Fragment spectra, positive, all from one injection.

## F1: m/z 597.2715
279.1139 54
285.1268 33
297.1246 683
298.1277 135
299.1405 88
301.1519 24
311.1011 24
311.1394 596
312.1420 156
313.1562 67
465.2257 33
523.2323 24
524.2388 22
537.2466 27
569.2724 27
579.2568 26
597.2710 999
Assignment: Main product ions: 313.1562 C18H21N2O3+, 311.1394 C18H19N2O3+, 299.1405 C17H19N2O3+, 297.1246 C17H17N2O3+. Ion C34H37N4O6+, likely [M+H]+ of C34H36N4O6; structure open. Likely class: Tetrapyrroles and derivatives. Confidence 0.91. Eluted at 343 s.
Structure candidates for C34H36N4O6 [M+H]+, most likely first: C=CC1=C(C)C(C=c2[nH]c(=Cc3[nH]c(C=C4NC(=O)C(C)=C4C=C)c(C)c3CCC(=O)O)c(CCC(=O)OC)c2C)=NC1=O (in silico) (5%) | C=CC1=C(C)C(C=c2[nH]c(=Cc3[nH]c(C=C4NC(=O)C(C)=C4C=C)c(C)c3CCC(=O)OC)c(CCC(=O)O)c2C)=NC1=O (in silico) (5%) | something else (90%)

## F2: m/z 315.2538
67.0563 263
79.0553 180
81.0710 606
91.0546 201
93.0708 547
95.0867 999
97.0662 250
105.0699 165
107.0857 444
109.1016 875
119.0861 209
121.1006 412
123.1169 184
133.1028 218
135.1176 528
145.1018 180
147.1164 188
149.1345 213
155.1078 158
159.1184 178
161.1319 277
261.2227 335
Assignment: Main product ions: 109.1016 C8H13+, 95.0867 C7H11+. Ion C18H35O4+, likely [M+H]+ of C18H34O4; structure open. Confidence 0.89. Eluted at 331 s.
Structure candidates for C18H34O4 [M+H]+, most likely first: 18-hydroxy-(9,10)-epoxy-octadecanoate, O=C(O)CCCCCCCC1OC1CCCCCCCCO (11%) | something else (89%)

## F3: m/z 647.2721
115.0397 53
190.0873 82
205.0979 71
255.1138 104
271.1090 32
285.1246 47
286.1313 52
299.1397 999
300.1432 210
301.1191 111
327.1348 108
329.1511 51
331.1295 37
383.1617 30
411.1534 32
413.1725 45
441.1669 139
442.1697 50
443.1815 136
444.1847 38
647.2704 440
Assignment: No confident match or formula. Eluted at 332 s.

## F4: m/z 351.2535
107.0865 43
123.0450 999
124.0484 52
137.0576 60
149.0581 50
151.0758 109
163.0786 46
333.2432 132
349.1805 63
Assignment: Main product ions: 333.2432 C21H33O3+, 123.0450 C7H7O2+. Formula C21H34O4 ([M+H]+), rings plus double bonds: 5. No structure assigned. Eluted at 384 s.

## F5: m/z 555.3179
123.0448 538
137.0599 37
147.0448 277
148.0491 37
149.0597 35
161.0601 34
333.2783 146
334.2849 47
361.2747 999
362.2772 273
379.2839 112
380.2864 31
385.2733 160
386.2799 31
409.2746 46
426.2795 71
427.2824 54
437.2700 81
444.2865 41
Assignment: Main product ions: 361.2747 C23H37O3+, 123.0448 C7H7O2+. Ion C29H47O10+, likely [M+H]+ of C29H46O10; structure open. Confidence 0.95. Eluted at 365 s.

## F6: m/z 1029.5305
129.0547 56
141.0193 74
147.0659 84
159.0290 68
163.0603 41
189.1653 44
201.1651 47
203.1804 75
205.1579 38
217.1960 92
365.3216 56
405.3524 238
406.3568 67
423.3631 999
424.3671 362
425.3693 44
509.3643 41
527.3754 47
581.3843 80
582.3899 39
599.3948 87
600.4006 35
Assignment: Assigned ions: 423.3631 C30H47O+, 405.3524 C30H45+, 217.1960 C16H25+. [M+H]+ of C51H80O21: Pisumsaponin I, CC1OC(OC2C(OC3C(OC4CCC5(C)C(CCC6(C)C5CC=C5C7CC(C)(C)CC(OC(=O)CC(=O)O)C7(C)CCC56C)C4(C)CO)OC(C(=O)O)C(O)C3O)OC(CO)C(O)C2O)C(O)C(O)C1O, or an isomer much like it. Likely class: Prenol lipids. Confidence 0.92. Eluted at 303 s.
Structure candidates for C51H80O21 [M+H]+, most likely first: 3-(4'O-Malonyl)Rha(1-2)Gal(1-2)GluA-Soyasaponenol B( NMR), CC1OC(OC2C(OC3C(OC4CCC5(C)C(CCC6(C)C5CC=C5C7CC(C)(C)CC(O)C7(C)CCC56C)C4(C)CO)OC(C(=O)O)C(O)C3O)OC(CO)C(O)C2O)C(O)C(O)C1OC(=O)CC(=O)O (30%) | Pisumsaponin I, CC1OC(OC2C(OC3C(OC4CCC5(C)C(CCC6(C)C5CC=C5C7CC(C)(C)CC(OC(=O)CC(=O)O)C7(C)CCC56C)C4(C)CO)OC(C(=O)O)C(O)C3O)OC(CO)C(O)C2O)C(O)C(O)C1O (15%) | something else (55%)

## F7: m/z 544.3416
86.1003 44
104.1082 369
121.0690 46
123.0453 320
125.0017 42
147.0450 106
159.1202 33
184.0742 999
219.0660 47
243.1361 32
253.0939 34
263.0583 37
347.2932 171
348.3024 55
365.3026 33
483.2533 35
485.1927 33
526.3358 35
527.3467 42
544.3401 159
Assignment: Peaks explained: 184.0742 C5H15NO4P+, 104.1082 C5H14NO+. lysophosphatidylcholine; LPC 20:4; C28H50NO7P; [M+H]+. Eluted at 377 s.

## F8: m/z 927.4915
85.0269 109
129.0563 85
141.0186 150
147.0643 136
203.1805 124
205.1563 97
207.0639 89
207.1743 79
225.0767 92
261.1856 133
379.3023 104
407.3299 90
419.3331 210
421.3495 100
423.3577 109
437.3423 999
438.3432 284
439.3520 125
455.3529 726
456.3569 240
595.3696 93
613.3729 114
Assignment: Fragments: 455.3529 C30H47O3+, 437.3423 C30H45O2+, 419.3331 C30H43O+, 261.1856 C17H25O2+, 203.1805 C15H23+, 141.0186 C6H5O4+. Ion C47H75O18+, likely [M+H]+ of C47H74O18; structure open. Likely class: Prenol lipids. Confidence 0.92. Eluted at 289 s.

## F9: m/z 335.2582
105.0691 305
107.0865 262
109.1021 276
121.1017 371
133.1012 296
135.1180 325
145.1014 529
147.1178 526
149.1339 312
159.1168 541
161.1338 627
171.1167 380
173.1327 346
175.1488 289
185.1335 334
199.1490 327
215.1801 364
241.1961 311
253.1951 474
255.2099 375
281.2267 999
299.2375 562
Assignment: Ion C21H35O3+, likely [M+H]+ of C21H34O3; structure open. Likely class: Steroids and steroid derivatives. Confidence 0.83. Eluted at 274 s.
Structure candidates for C21H34O3 [M+H]+, most likely first: CC(=O)C1CCC2C3CC(O)C4CC(O)CCC4(C)C3CCC12C (17%) | 5alpha-pregnan-3alpha,11beta-diol-20-one, CC(=O)C1CCC2C3CCC4CC(O)CCC4(C)C3C(O)CC12C (15%) | CC(=O)C1(O)CCC2C3CCC4CC(O)CCC4(C)C3CCC21C (12%) | 3alpha,12alpha-Dihydroxy-5beta-pregnan-20-one, CC(=O)C1CCC2C3CCC4CC(O)CCC4(C)C3CC(O)C12C (9%) | CC(=O)C1CC(O)C2C3CCC4CCCCC4(C)C3CC(O)C12C (4%) | something else (43%)

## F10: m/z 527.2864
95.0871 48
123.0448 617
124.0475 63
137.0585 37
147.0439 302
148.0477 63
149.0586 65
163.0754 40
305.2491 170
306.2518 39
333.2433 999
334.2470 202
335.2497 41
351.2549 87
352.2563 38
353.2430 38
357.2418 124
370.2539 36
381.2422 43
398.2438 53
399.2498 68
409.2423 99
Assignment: Ion C27H43O10+, likely [M+H]+ of C27H42O10; structure open. Likely class: Steroids and steroid derivatives. Another ion of the same compound would help confirm this. Confidence 0.92. Eluted at 336 s.

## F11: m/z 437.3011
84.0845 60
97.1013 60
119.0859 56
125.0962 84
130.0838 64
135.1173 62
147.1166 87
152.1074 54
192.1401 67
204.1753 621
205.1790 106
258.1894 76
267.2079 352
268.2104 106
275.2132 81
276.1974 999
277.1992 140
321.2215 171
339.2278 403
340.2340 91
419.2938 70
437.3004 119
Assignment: Peaks explained: 339.2278 C18H31N2O4+, 276.1974 C17H26NO2+, 267.2079 C15H27N2O2+, 204.1753 C14H22N+. Best ion formula, uncertain: C24H41N2O5+. Confidence 0.64. Eluted at 309 s.

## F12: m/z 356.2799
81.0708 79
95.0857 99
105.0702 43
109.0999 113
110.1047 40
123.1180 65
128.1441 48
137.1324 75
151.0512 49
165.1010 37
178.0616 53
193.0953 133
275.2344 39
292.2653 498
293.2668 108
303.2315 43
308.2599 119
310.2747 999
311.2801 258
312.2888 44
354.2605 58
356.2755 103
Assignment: Main product ions: 310.2747 C19H36NO2+, 308.2599 C19H34NO2+, 292.2653 C19H34NO+, 137.1324 C10H17+, 95.0857 C7H11+, 81.0708 C6H9+. Ion C20H38NO4+, likely [M+H]+ of C20H37NO4; structure open. Confidence 0.90. Eluted at 298 s.
Structure candidates for C20H37NO4 [M+H]+, most likely first: NC(CCCCCCCCC=CCCCCCCCC(=O)O)C(=O)O (in silico) (15%) | 18-(carboxymethylamino)octadec-9-enoic acid, O=C(O)CCCCCCCC=CCCCCCCCCNCC(=O)O (11%) | something else (74%)

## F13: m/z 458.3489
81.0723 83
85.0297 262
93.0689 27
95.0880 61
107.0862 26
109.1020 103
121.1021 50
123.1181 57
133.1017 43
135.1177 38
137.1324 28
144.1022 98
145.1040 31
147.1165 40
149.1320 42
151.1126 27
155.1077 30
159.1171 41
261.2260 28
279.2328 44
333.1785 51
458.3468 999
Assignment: Assigned ions: 144.1022 C7H14NO2+, 123.1181 C9H15+, 109.1020 C8H13+, 85.0297 C4H5O2+. acylcarnitine; CAR 18:1;O2; C25H47NO6; [M+H]+. Eluted at 282 s.

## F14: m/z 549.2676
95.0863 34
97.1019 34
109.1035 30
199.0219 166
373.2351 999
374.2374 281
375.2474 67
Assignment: Fragments: 373.2351 C21H34NaO4+, 199.0219 C6H8NaO6+. Ion C27H42NaO10+, likely [M+Na]+ of C27H42O10; structure open. Likely class: Steroids and steroid derivatives. Confidence 0.97. Eluted at 336 s.

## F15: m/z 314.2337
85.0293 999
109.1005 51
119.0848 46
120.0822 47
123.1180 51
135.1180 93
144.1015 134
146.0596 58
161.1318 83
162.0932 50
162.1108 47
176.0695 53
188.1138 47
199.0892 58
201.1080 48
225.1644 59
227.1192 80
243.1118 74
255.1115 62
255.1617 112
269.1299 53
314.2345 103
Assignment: Fragment formulas: 144.1015 C7H14NO2+, 135.1180 C10H15+, 85.0293 C4H5O2+. acylcarnitine; CAR 10:1; C17H31NO4; [M+H]+. The chain is known only by its carbons and double bonds. Eluted at 272 s.

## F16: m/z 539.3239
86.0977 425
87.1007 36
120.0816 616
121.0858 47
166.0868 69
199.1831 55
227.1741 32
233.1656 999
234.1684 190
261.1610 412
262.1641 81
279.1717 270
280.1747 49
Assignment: Composition C30H43N4O5+; not identified further. Likely class: Polypeptides. Confidence 1.00. Eluted at 253 s.

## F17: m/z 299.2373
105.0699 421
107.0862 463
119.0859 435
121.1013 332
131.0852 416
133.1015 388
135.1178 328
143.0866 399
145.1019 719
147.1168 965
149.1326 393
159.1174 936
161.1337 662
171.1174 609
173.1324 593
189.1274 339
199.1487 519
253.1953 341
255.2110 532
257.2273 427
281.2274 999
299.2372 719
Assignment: Main product ions: 281.2274 C21H29+, 159.1174 C12H15+, 147.1168 C11H15+. Composition C21H31O+; not identified further. Likely class: Steroids and steroid derivatives. Confidence 1.00. Eluted at 274 s.

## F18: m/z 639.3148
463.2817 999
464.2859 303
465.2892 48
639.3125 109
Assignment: Ion C34H48NaO10+, likely [M+Na]+ of C34H48O10; structure open. Confidence 0.99. Eluted at 383 s.

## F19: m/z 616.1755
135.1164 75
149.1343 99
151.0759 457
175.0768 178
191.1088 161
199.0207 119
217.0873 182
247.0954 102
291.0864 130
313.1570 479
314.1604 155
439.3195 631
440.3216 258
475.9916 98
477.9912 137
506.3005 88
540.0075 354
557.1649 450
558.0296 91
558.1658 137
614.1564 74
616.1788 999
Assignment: Not annotated. Eluted at 337 s.

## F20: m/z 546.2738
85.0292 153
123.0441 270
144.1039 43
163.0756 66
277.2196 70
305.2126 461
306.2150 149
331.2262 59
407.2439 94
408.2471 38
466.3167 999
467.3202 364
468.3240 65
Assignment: Assigned ions: 466.3167 C26H44NO6+, 305.2126 C19H29O3+. Ion C26H44NO9S+, likely [M+H]+ of C26H43NO9S; structure open. Confidence 0.94. Eluted at 296 s.
Structure candidates for C26H43NO9S [M+H]+, most likely first: C[N+](C)(C)CC(CC(=O)[O-])OC(=O)CCCCCCCCCCCCc1cc(O)cc(OS(=O)(=O)O)c1 (in silico) (22%) | something else (78%)

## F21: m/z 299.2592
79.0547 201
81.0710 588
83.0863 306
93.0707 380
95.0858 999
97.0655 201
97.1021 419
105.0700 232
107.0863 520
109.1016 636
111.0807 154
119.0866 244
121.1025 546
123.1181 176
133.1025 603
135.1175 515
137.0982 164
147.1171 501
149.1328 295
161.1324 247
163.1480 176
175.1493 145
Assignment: Fragments: 133.1025 C10H13+, 109.1016 C8H13+, 95.0858 C7H11+, 81.0710 C6H9+. Composition C18H35O3+; not identified further. Confidence 1.00. Eluted at 393 s.

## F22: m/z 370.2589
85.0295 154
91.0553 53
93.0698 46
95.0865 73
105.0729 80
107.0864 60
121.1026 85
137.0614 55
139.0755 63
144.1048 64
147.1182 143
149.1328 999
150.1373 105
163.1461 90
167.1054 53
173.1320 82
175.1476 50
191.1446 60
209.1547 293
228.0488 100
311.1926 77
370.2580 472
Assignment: Composition C20H36NO5+; not identified further. Confidence 0.96. Eluted at 278 s.

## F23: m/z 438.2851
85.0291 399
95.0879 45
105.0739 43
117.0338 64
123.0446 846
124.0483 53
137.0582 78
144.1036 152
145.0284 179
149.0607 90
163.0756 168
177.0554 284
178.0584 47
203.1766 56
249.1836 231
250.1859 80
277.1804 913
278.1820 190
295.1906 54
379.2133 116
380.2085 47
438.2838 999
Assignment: Assigned ions: 277.1804 C17H25O3+, 177.0554 C10H9O3+, 163.0756 C10H11O2+, 145.0284 C9H5O2+, 123.0446 C7H7O2+, 85.0291 C4H5O2+. acylcarnitine; CAR 17:4;O2; C24H39NO6; [M+H]+. Eluted at 267 s.

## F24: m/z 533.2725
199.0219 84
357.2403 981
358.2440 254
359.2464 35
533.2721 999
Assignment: Fragments: 357.2403 C21H34NaO3+, 199.0219 C6H8NaO6+. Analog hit: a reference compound | CC(CCC(=O)O)C1CCC2C3CCC4CC(OC5OC(C(=O)O)C(O)C(O)C5O)CCC4(C)C3CC(O)C12C | [M+Na]+ | delta -58.0419 | -C3H6O. Likely C27H42O9, observed as [M+Na]+. The scaffold is a hypothesis. Eluted at 274 s.

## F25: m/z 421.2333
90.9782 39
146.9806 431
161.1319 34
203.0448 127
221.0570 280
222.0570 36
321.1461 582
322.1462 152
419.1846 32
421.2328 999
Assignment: Main product ions: 321.1461 C12H27NaO6P+, 221.0570 C6H15NaO5P+. Ion C18H39NaO7P+, likely [M+Na]+ of C18H39O7P; structure open. Likely class: Organic phosphoric acids and derivatives. Confidence 0.98. Eluted at 397 s.
Structure candidates for C18H39O7P [M+Na]+, most likely first: Tri(butoxyethyl)phosphate, CCCCOCCOP(=O)(OCCOCCCC)OCCOCCCC (17%) | something else (83%)

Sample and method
Organism: Mus musculus
Acquired on: maXis
Treatment: Salmonella infection
Extract: 50% methanol
Method: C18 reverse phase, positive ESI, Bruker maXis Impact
Time: day 0
Sex: female
Material: feces
Health: healthy
Title: SEED - Mouse Fecal Samples
